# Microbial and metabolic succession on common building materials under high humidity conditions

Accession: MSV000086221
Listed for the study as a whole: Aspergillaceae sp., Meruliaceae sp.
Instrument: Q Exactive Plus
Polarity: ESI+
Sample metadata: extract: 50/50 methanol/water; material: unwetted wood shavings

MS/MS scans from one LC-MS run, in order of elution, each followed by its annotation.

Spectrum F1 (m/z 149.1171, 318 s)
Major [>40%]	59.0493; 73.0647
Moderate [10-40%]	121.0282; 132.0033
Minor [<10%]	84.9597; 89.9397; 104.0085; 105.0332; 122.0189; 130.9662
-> Likely formula C7H16O3 ([M+H]+, ion C7H17O3+). Likely class: Organooxygen compounds. Estimated probability 0.98.
Peak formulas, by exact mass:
59.0493: C3H7O+ (C4H10O2 lost)
73.0647: C4H9O+ (C3H8O2 lost)

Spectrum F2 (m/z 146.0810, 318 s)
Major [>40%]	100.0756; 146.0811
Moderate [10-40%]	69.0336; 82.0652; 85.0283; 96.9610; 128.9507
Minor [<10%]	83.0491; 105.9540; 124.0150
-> Likely formula C6H11NO3 ([M+H]+, ion C6H12NO3+). Likely class: Carboxylic acids and derivatives. Estimated probability 0.94.
Chance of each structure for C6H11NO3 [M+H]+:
CN1CC(O)CC1C(=O)O, p=0.06
O=C(O)C1CCC(O)CN1, p=0.06
something else, p=0.88
Peak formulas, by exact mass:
69.0336: C4H5O+ (C2H7NO2 lost)
82.0652: C5H8N+ (CH2O2 + H2O lost)
83.0491: C5H7O+ (CH5NO2 lost)
85.0283: C4H5O2+ (C2H7NO lost)
100.0756: C5H10NO+ (CH2O2 lost)
146.0811: C6H12NO3+ (precursor)

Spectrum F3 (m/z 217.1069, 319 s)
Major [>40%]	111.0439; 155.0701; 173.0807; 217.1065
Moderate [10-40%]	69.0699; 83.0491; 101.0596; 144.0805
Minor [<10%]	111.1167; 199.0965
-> Ion formula C10H17O5+; adduct and structure open. Estimated probability 0.99.
Peak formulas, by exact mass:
69.0699: C5H9+
83.0491: C5H7O+
101.0596: C5H9O2+
111.0439: C6H7O2+
111.1167: C8H15+
155.0701: C8H11O3+ (C2H6O2 lost)
173.0807: C8H13O4+ (C2H4O lost)
199.0965: C10H15O4+ (H2O lost)
217.1065: C10H17O5+ (precursor)

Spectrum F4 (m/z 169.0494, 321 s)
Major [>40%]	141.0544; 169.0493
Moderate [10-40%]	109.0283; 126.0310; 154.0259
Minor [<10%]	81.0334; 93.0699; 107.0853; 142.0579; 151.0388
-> Likely formula C8H8O4 ([M+H]+, ion C8H9O4+). Estimated probability 0.83.
Chance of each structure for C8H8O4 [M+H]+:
2,6-Dimethoxyquinone, COC1=CC(=O)C=C(OC)C1=O, p=0.30
2,5-Dimethoxy-1,4-benzoquinone, COC1=CC(=O)C(OC)=CC1=O, p=0.17
4,5-dimethoxycyclohexa-3,5-diene-1,2-dione, COC1=CC(=O)C(=O)C=C1OC, p=0.09
3,5-dimethoxycyclohexa-3,5-diene-1,2-dione, COC1=CC(=O)C(=O)C(OC)=C1, p=0.05
something else, p=0.39
Peak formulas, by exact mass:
81.0334: C5H5O+ (C3H4O3 lost)
109.0283: C6H5O2+ (C2H4O2 lost)
126.0310: C6H6O3+•
141.0544: C7H9O3+ (CO lost)
151.0388: C8H7O3+ (H2O lost)
154.0259: C7H6O4+•
169.0493: C8H9O4+ (precursor)

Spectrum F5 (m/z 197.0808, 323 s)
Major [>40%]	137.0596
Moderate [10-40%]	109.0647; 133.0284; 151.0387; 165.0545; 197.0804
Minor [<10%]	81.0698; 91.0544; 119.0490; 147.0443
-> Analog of 1-(2,4-dihydroxy-5-methylphenyl)-2-(4-methylphenoxy)ethanone (Cc1ccc(OCC(=O)c2cc(C)c(O)cc2O)cc1); mass difference -76.0313, -C6H4. Ion C10H13O4+, neutral C10H12O4. Treat the relationship as a lead only.
Peak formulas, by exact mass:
81.0698: C6H9+
91.0544: C7H7+
109.0647: C7H9O+ (C3H4O3 lost)
119.0490: C8H7O+ (C2H6O3 lost)
137.0596: C8H9O2+ (C2H4O2 lost)
147.0443: C9H7O2+ (CH6O2 lost)
151.0387: C8H7O3+ (C2H6O lost)
165.0545: C9H9O3+ (CH4O lost)
197.0804: C10H13O4+ (precursor)

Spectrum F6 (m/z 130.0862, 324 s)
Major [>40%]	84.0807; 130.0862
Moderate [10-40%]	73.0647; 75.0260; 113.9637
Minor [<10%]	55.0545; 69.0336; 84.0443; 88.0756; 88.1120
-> Likely formula C6H11NO2 ([M+H]+, ion C6H12NO2+). Estimated probability 0.98.
Peak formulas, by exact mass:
55.0545: C4H7+ (C2H5NO2 lost)
69.0336: C4H5O+ (C2H7NO lost)
73.0647: C4H9O+ (C2H3NO lost)
84.0443: C4H6NO+ (C2H6O lost)
84.0807: C5H10N+ (CH2O2 lost)
88.0756: C4H10NO+ (C2H2O lost)
130.0862: C6H12NO2+ (precursor)

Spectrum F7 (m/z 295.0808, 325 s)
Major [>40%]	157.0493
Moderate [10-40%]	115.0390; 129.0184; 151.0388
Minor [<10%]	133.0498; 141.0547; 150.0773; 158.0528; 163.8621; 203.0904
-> Best ion formula, uncertain: C14H15O7+. Estimated probability 0.89.
Peak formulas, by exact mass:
115.0390: C5H7O3+
129.0184: C5H5O4+
133.0498: C5H9O4+
151.0388: C8H7O3+
157.0493: C7H9O4+

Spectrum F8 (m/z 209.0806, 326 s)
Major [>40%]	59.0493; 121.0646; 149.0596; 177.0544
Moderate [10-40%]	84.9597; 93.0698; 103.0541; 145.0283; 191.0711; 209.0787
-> Ion formula C11H13O4+; adduct and structure open. Estimated probability 1.00.
Peak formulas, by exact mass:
59.0493: C3H7O+
93.0698: C7H9+
103.0541: C8H7+
121.0646: C8H9O+ (C3H4O3 lost)
145.0283: C9H5O2+ (C2H8O2 lost)
149.0596: C9H9O2+ (C2H4O2 lost)
177.0544: C10H9O3+ (CH4O lost)
209.0787: C11H13O4+ (precursor)

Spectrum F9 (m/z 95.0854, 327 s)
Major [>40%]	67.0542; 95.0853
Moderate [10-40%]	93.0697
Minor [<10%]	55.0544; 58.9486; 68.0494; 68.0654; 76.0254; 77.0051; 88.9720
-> Ion formula C7H11+; adduct and structure open. Estimated probability 1.00.
Peak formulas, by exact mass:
55.0544: C4H7+ (C3H4 lost)
67.0542: C5H7+ (C2H4 lost)
95.0853: C7H11+ (precursor)

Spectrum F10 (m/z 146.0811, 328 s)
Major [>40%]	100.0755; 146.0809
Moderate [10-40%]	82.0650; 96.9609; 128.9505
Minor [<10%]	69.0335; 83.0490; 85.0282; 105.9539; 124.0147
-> Likely formula C6H11NO3 ([M+H]+, ion C6H12NO3+). Likely class: Carboxylic acids and derivatives. Estimated probability 0.94.
Peak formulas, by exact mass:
69.0335: C4H5O+ (C2H7NO2 lost)
82.0650: C5H8N+ (CH2O2 + H2O lost)
83.0490: C5H7O+ (CH5NO2 lost)
85.0282: C4H5O2+ (C2H7NO lost)
100.0755: C5H10NO+ (CH2O2 lost)
146.0809: C6H12NO3+ (precursor)

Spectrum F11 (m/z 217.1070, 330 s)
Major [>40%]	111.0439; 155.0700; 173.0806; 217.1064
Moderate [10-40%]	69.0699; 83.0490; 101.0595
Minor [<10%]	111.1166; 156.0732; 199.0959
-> Ion formula C10H17O5+; adduct and structure open. Estimated probability 0.99.
Peak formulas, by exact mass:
69.0699: C5H9+
83.0490: C5H7O+
101.0595: C5H9O2+
111.0439: C6H7O2+
111.1166: C8H15+
155.0700: C8H11O3+ (C2H6O2 lost)
173.0806: C8H13O4+ (C2H4O lost)
199.0959: C10H15O4+ (H2O lost)
217.1064: C10H17O5+ (precursor)

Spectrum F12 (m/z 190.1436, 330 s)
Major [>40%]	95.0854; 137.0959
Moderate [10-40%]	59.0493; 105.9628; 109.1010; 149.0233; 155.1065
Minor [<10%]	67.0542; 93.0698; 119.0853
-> Likely formula C9H16O3 ([M+NH4]+, ion C9H20NO3+). Estimated probability 0.98.
Peak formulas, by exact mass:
59.0493: C3H7O+
67.0542: C5H7+
93.0698: C7H9+ (C2H11NO3 lost)
95.0854: C7H11+ (C2H9NO3 lost)
109.1010: C8H13+ (CH7NO3 lost)
119.0853: C9H11+ (H9NO3 lost)
137.0959: C9H13O+ (2 H2O + NH3 lost)
155.1065: C9H15O2+ (H2O + NH3 lost)

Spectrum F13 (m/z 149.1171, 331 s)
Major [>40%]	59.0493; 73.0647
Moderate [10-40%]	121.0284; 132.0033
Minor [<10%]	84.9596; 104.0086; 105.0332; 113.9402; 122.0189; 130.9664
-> Likely formula C7H16O3 ([M+H]+, ion C7H17O3+). Likely class: Organooxygen compounds. Estimated probability 0.98.
Peak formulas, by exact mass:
59.0493: C3H7O+ (C4H10O2 lost)
73.0647: C4H9O+ (C3H8O2 lost)

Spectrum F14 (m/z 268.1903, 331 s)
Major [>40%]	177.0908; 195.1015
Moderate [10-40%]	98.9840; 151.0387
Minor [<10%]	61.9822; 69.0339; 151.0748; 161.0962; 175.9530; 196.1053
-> Ion formula C15H26NO3+; adduct and structure open. Estimated probability 0.99.
Peak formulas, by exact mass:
69.0339: C4H5O+
151.0748: C9H11O2+
195.1015: C11H15O3+ (C4H11N lost)

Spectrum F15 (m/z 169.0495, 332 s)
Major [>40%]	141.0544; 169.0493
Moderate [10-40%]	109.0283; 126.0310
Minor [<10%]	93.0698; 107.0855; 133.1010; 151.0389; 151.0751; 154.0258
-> Ion formula C8H9O4+; adduct and structure open. Estimated probability 1.00.
Peak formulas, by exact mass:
109.0283: C6H5O2+ (C2H4O2 lost)
126.0310: C6H6O3+•
141.0544: C7H9O3+ (CO lost)
151.0389: C8H7O3+ (H2O lost)
169.0493: C8H9O4+ (precursor)

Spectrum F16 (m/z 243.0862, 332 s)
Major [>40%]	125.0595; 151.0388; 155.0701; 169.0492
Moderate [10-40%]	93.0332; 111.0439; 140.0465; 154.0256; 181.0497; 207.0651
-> Likely formula C11H14O6 ([M+H]+, ion C11H15O6+). Likely class: Benzene and substituted derivatives. Estimated probability 0.95.
Chance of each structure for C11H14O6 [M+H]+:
4-(1,3-dihydroxypropan-2-yloxy)-3-methoxybenzoic acid, COc1cc(C(=O)O)ccc1OC(CO)CO, p=0.06
4-(2,3-dihydroxypropoxy)-3-methoxybenzoic acid, COc1cc(C(=O)O)ccc1OCC(O)CO, p=0.04
something else, p=0.90
Peak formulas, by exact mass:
93.0332: C6H5O+
111.0439: C6H7O2+
125.0595: C7H9O2+
140.0465: C7H8O3+•
151.0388: C8H7O3+ (C3H8O3 lost)
154.0256: C7H6O4+•
155.0701: C8H11O3+ (C3H4O3 lost)
169.0492: C8H9O4+ (C3H6O2 lost)
181.0497: C9H9O4+ (C2H6O2 lost)
207.0651: C11H11O4+ (2 H2O lost)

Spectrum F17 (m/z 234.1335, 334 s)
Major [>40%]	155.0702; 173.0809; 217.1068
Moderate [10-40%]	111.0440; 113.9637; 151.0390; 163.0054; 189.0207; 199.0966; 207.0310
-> Ion formula C10H20NO5+; adduct and structure open. Estimated probability 1.00.
Peak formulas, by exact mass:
111.0440: C6H7O2+
155.0702: C8H11O3+ (C2H9NO2 lost)
173.0809: C8H13O4+ (C2H7NO lost)
199.0966: C10H15O4+ (H2O + NH3 lost)
217.1068: C10H17O5+ (NH3 lost)

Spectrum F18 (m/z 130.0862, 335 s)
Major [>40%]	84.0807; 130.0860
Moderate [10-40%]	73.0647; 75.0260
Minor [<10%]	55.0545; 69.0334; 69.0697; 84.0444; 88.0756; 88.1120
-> Likely formula C6H11NO2 ([M+H]+, ion C6H12NO2+). Estimated probability 0.98.
Peak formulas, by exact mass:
55.0545: C4H7+ (C2H5NO2 lost)
69.0334: C4H5O+ (C2H7NO lost)
69.0697: C5H9+ (CH3NO2 lost)
73.0647: C4H9O+ (C2H3NO lost)
84.0444: C4H6NO+ (C2H6O lost)
84.0807: C5H10N+ (CH2O2 lost)
88.0756: C4H10NO+ (C2H2O lost)
130.0860: C6H12NO2+ (precursor)

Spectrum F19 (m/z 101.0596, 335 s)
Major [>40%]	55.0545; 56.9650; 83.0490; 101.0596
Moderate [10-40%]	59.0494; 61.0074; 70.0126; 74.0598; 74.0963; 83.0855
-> Likely formula C5H8O2 ([M+H]+, ion C5H9O2+). Estimated probability 0.97.
Chance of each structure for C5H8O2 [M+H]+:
Acetylacetone, CC(=O)CC(C)=O, p=0.25
4-Oxopentanal, CC(=O)CCC=O, p=0.11
Glutaraldehyde, O=CCCCC=O, p=0.07
5-valerolactone, O=C1CCCCO1, p=0.06
something else, p=0.51
Peak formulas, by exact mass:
55.0545: C4H7+ (CH2O2 lost)
59.0494: C3H7O+ (C2H2O lost)
83.0490: C5H7O+ (H2O lost)
101.0596: C5H9O2+ (precursor)

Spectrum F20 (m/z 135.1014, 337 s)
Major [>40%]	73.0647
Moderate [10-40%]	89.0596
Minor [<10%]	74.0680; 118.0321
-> Ion formula C6H15O3+; adduct and structure open. Likely class: Organooxygen compounds. Estimated probability 1.00.
Peak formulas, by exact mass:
73.0647: C4H9O+ (C2H6O2 lost)
89.0596: C4H9O2+ (C2H6O lost)

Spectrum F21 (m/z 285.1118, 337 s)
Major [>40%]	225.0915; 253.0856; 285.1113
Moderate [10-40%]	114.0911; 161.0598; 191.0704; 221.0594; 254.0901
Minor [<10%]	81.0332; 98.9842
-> Ion formula C17H17O4+; adduct and structure open. Estimated probability 1.00.
Peak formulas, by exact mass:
81.0332: C5H5O+
161.0598: C10H9O2+
191.0704: C11H11O3+ (C6H6O lost)
221.0594: C15H9O2+ (C2H8O2 lost)
225.0915: C15H13O2+ (C2H4O2 lost)
253.0856: C16H13O3+ (CH4O lost)
285.1113: C17H17O4+ (precursor)

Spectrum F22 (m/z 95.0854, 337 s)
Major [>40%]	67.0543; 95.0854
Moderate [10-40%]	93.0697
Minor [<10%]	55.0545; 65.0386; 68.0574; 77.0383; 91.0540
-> Ion formula C7H11+; adduct and structure open. Estimated probability 1.00.
Peak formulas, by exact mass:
55.0545: C4H7+ (C3H4 lost)
65.0386: C5H5+ (C2H6 lost)
67.0543: C5H7+ (C2H4 lost)
95.0854: C7H11+ (precursor)

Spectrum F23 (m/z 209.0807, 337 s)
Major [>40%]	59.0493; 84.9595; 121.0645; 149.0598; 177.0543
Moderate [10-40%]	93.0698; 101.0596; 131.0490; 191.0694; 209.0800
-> Ion formula C11H13O4+; adduct and structure open. Estimated probability 1.00.
Chance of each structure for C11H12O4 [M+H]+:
Sinapaldehyde, COc1cc(C=CC=O)cc(OC)c1O, p=0.19
Methyl ferulate, COC(=O)C=Cc1ccc(O)c(OC)c1, p=0.06
something else, p=0.75
Peak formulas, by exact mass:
59.0493: C3H7O+
93.0698: C7H9+
101.0596: C5H9O2+
121.0645: C8H9O+ (C3H4O3 lost)
131.0490: C9H7O+ (C2H6O3 lost)
149.0598: C9H9O2+ (C2H4O2 lost)
177.0543: C10H9O3+ (CH4O lost)
191.0694: C11H11O3+ (H2O lost)
209.0800: C11H13O4+ (precursor)

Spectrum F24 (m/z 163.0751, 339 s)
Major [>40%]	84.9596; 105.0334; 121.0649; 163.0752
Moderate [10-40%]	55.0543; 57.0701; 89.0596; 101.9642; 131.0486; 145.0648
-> Ion formula C10H11O2+; adduct and structure open. May be an in-source fragment. Estimated probability 1.00.
Peak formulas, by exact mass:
55.0543: C4H7+
105.0334: C7H5O+ (C3H6O lost)
121.0649: C8H9O+ (C2H2O lost)
131.0486: C9H7O+ (CH4O lost)
145.0648: C10H9O+ (H2O lost)
163.0752: C10H11O2+ (precursor)

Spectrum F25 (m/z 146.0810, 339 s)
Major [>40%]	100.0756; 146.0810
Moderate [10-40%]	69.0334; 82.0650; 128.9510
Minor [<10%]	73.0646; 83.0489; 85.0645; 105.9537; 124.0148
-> Likely formula C6H11NO3 ([M+H]+, ion C6H12NO3+). Likely class: Carboxylic acids and derivatives. Estimated probability 0.94.
Chance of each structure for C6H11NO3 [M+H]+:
CN1CC(O)CC1C(=O)O, p=0.06
O=C(O)C1CCC(O)CN1, p=0.06
something else, p=0.88
Peak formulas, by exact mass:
69.0334: C4H5O+ (C2H7NO2 lost)
73.0646: C4H9O+ (C2H3NO2 lost)
82.0650: C5H8N+ (CH2O2 + H2O lost)
83.0489: C5H7O+ (CH5NO2 lost)
85.0645: C5H9O+ (CH3NO2 lost)
100.0756: C5H10NO+ (CH2O2 lost)
146.0810: C6H12NO3+ (precursor)

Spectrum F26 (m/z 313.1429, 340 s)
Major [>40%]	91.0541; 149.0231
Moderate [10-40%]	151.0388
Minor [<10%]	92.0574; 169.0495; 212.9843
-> Benzyl butyl phthalate, CCCCOC(=O)c1ccccc1C(=O)OCc1ccccc1 or a close isomer (C19H20O4, [M+H]+). Likely class: Benzene and substituted derivatives. Estimated probability 0.96.
Chance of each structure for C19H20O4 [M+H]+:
Benzyl butyl phthalate, CCCCOC(=O)c1ccccc1C(=O)OCc1ccccc1, p=0.47
something else, p=0.53
Peak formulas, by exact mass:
91.0541: C7H7+
149.0231: C8H5O3+
151.0388: C8H7O3+

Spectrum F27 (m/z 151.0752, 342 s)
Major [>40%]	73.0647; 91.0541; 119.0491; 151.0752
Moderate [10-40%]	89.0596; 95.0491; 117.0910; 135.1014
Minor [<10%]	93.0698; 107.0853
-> Ion formula C9H11O2+; adduct and structure open. Estimated probability 1.00.
Chance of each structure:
2-Methoxy-4-vinylphenol, C=Cc1ccc(O)c(OC)c1 as [M+H]+, p=0.09
4-(1-hydroxyethyl)-2-methoxyphenol, COc1cc(C(C)O)ccc1O as [M+H-H2O]+, p=0.08
something else, p=0.83
Peak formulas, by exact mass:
91.0541: C7H7+ (C2H4O2 lost)
93.0698: C7H9+ (C2H2O2 lost)
95.0491: C6H7O+ (C3H4O lost)
107.0853: C8H11+ (CO2 lost)
119.0491: C8H7O+ (CH4O lost)
151.0752: C9H11O2+ (precursor)

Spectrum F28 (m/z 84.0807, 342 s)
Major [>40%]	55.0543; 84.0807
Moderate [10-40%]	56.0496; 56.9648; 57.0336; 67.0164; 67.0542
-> Ion formula C5H10N+; adduct and structure open. Estimated probability 1.00.
Peak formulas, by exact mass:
55.0543: C4H7+ (CH3N lost)
56.0496: C3H6N+ (C2H4 lost)
67.0542: C5H7+ (NH3 lost)
84.0807: C5H10N+ (precursor)

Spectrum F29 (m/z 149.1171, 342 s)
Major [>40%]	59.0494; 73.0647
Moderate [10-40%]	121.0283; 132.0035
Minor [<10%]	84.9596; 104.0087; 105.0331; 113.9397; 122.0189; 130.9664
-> Likely formula C7H16O3 ([M+H]+, ion C7H17O3+). Likely class: Organooxygen compounds. Estimated probability 0.97.
Peak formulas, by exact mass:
59.0494: C3H7O+ (C4H10O2 lost)
73.0647: C4H9O+ (C3H8O2 lost)

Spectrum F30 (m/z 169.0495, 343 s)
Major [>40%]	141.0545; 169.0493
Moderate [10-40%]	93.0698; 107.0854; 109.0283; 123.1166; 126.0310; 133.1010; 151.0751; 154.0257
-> Likely formula C8H8O4 ([M+H]+, ion C8H9O4+). Estimated probability 0.99.
Chance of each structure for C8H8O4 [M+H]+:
2,6-Dimethoxyquinone, COC1=CC(=O)C=C(OC)C1=O, p=0.16
2,5-Dimethoxy-1,4-benzoquinone, COC1=CC(=O)C(OC)=CC1=O, p=0.10
4,5-dimethoxycyclohexa-3,5-diene-1,2-dione, COC1=CC(=O)C(=O)C=C1OC, p=0.04
3,5-dimethoxycyclohexa-3,5-diene-1,2-dione, COC1=CC(=O)C(=O)C(OC)=C1, p=0.04
something else, p=0.66
Peak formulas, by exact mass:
109.0283: C6H5O2+ (C2H4O2 lost)
126.0310: C6H6O3+•
141.0545: C7H9O3+ (CO lost)
154.0257: C7H6O4+•
169.0493: C8H9O4+ (precursor)

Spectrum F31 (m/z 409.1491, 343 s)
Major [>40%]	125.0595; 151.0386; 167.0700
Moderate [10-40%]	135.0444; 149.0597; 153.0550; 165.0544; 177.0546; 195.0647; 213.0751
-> Likely formula C20H24O9 ([M+H]+, ion C20H25O9+). Estimated probability 0.86.
Chance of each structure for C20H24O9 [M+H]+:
COc1cc(C(=O)C(CO)Oc2ccc(C(O)C(O)CO)cc2OC)ccc1O (in silico), p=0.08
COc1cc(C(O)C(CO)Oc2c(OC)cc(C(=O)CO)cc2OC)ccc1O, p=0.03
something else, p=0.89
Peak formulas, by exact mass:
125.0595: C7H9O2+
135.0444: C8H7O2+
149.0597: C9H9O2+
151.0386: C8H7O3+
153.0550: C8H9O3+
165.0544: C9H9O3+
167.0700: C9H11O3+
177.0546: C10H9O3+
195.0647: C10H11O4+
213.0751: C10H13O5+

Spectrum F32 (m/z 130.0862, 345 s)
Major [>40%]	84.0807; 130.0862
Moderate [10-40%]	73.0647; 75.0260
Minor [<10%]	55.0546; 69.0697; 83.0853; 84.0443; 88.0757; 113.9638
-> Likely formula C6H11NO2 ([M+H]+, ion C6H12NO2+). Estimated probability 0.98.
Peak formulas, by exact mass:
55.0546: C4H7+ (C2H5NO2 lost)
69.0697: C5H9+ (CH3NO2 lost)
73.0647: C4H9O+ (C2H3NO lost)
84.0443: C4H6NO+ (C2H6O lost)
84.0807: C5H10N+ (CH2O2 lost)
88.0757: C4H10NO+ (C2H2O lost)
130.0862: C6H12NO2+ (precursor)

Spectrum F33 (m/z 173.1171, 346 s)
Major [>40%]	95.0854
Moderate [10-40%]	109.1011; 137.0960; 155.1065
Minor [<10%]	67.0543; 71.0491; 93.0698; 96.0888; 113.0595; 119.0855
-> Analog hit: gamma-Decalactone | CCCCCCC1CCC(=O)O1 | [M+H]+ | delta +1.9793 | +O -CH2. So [M+H]+ of C9H16O3. Treat the relationship as a lead only.
Peak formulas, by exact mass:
67.0543: C5H7+
71.0491: C4H7O+
93.0698: C7H9+ (C2H8O3 lost)
95.0854: C7H11+ (C2H6O3 lost)
109.1011: C8H13+ (CH2O2 + H2O lost)
113.0595: C6H9O2+ (C3H8O lost)
119.0855: C9H11+ (3 H2O lost)
137.0960: C9H13O+ (2 H2O lost)
155.1065: C9H15O2+ (H2O lost)

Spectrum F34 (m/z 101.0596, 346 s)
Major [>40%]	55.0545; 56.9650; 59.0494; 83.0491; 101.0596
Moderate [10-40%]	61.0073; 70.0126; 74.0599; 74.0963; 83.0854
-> Likely formula C5H8O2 ([M+H]+, ion C5H9O2+). Estimated probability 0.97.
Chance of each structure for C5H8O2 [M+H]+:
Acetylacetone, CC(=O)CC(C)=O, p=0.25
4-Oxopentanal, CC(=O)CCC=O, p=0.11
Glutaraldehyde, O=CCCCC=O, p=0.07
5-valerolactone, O=C1CCCCO1, p=0.06
something else, p=0.51
Peak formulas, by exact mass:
55.0545: C4H7+ (CH2O2 lost)
59.0494: C3H7O+ (C2H2O lost)
83.0491: C5H7O+ (H2O lost)
101.0596: C5H9O2+ (precursor)

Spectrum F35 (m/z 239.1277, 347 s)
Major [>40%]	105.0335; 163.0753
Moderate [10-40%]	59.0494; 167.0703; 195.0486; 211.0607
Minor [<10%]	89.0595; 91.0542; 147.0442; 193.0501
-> Likely formula C13H18O4 ([M+H]+, ion C13H19O4+). Estimated probability 0.94.
Chance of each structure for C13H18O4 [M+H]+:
2-[2-(2-methoxyethoxy)ethoxy]-1-phenylethanone, COCCOCCOCC(=O)c1ccccc1, p=0.14
1-(2-hydroxypropoxy)propan-2-yl benzoate, CC(O)COCC(C)OC(=O)c1ccccc1, p=0.09
something else, p=0.77
Peak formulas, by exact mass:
59.0494: C3H7O+
89.0595: C4H9O2+
91.0542: C7H7+
105.0335: C7H5O+
163.0753: C10H11O2+ (C3H8O2 lost)
167.0703: C9H11O3+ (C4H8O lost)

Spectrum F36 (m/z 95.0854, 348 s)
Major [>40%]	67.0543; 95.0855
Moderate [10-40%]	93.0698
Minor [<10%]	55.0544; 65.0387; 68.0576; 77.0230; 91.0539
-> Ion formula C7H11+; adduct and structure open. Estimated probability 1.00.
Peak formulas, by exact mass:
55.0544: C4H7+ (C3H4 lost)
65.0387: C5H5+ (C2H6 lost)
67.0543: C5H7+ (C2H4 lost)
95.0855: C7H11+ (precursor)

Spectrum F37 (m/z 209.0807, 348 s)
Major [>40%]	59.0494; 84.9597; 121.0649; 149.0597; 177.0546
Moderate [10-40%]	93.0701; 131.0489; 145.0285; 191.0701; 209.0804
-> Ion formula C11H13O4+; adduct and structure open. Estimated probability 1.00.
Chance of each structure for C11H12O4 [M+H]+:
Sinapaldehyde, COc1cc(C=CC=O)cc(OC)c1O, p=0.19
Methyl ferulate, COC(=O)C=Cc1ccc(O)c(OC)c1, p=0.06
something else, p=0.75
Peak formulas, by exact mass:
59.0494: C3H7O+
93.0701: C7H9+
121.0649: C8H9O+ (C3H4O3 lost)
131.0489: C9H7O+ (C2H6O3 lost)
145.0285: C9H5O2+ (C2H8O2 lost)
149.0597: C9H9O2+ (C2H4O2 lost)
177.0546: C10H9O3+ (CH4O lost)
191.0701: C11H11O3+ (H2O lost)
209.0804: C11H13O4+ (precursor)

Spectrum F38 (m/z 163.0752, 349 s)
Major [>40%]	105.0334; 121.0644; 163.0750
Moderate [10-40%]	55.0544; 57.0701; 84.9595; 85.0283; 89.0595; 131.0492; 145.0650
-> Ion formula C10H11O2+; adduct and structure open. May be an in-source fragment. Estimated probability 1.00.
Peak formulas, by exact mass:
55.0544: C4H7+
85.0283: C4H5O2+ (C6H6 lost)
105.0334: C7H5O+ (C3H6O lost)
121.0644: C8H9O+ (C2H2O lost)
131.0492: C9H7O+ (CH4O lost)
145.0650: C10H9O+ (H2O lost)
163.0750: C10H11O2+ (precursor)
